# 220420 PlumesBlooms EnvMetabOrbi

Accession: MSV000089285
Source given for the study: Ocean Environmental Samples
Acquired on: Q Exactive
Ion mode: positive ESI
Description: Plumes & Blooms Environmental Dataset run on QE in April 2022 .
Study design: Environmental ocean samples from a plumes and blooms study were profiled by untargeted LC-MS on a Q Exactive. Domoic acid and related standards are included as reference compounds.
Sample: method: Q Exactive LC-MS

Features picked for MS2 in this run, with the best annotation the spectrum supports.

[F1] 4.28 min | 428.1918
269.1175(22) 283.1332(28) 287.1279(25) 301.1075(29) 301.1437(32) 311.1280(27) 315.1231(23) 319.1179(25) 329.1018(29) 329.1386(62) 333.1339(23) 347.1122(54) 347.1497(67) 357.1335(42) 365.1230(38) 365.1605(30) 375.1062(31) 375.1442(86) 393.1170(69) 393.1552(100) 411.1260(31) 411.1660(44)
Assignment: Assigned ions: 393.1552 C20H25O8+, 375.1442 C20H23O7+, 347.1497 C19H23O6+, 329.1386 C19H21O5+. Likely formula C20H26O9 ([M+NH4]+, ion C20H30NO9+).

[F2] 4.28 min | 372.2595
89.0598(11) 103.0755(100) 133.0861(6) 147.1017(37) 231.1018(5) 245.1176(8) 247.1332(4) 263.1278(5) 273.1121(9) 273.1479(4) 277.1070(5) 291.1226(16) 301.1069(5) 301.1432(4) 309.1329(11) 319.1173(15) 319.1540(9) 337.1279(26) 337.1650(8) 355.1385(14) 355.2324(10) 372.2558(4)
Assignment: Assigned ions: 355.2324 C16H35O8+, 147.1017 C7H15O3+, 103.0755 C5H11O2+, 89.0598 C4H9O2+. Likely formula C16H34O8 ([M+NH4]+, ion C16H38NO8+).
Candidates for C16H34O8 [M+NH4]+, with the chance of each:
  0.49 COCCOCCOCCOCCOCCOCCOCCOC
  0.51 other

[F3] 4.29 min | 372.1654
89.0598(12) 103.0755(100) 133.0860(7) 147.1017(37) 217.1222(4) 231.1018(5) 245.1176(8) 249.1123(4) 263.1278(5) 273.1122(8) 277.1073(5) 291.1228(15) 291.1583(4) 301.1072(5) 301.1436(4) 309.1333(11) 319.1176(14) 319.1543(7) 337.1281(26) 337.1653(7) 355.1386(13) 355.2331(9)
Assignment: Likely formula C17H22O8 ([M+NH4]+, ion C17H26NO8+).

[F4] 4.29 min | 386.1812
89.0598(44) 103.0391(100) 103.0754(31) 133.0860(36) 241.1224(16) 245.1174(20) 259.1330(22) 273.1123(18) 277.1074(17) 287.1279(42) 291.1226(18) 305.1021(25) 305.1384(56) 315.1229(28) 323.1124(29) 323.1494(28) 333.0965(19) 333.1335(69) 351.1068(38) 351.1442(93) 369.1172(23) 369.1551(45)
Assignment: Peaks explained: 351.1442 C18H23O7+, 333.1335 C18H21O6+, 305.1384 C17H21O5+, 103.0391 C4H7O3+. Likely formula C18H24O8 ([M+NH4]+, ion C18H28NO8+).

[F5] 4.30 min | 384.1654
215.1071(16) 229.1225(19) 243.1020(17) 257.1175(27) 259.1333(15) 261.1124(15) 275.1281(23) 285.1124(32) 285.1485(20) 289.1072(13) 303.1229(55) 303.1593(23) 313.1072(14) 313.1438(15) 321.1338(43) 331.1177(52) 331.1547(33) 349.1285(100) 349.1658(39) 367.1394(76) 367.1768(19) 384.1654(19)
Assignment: Composition C18H26NO8+; not identified further.
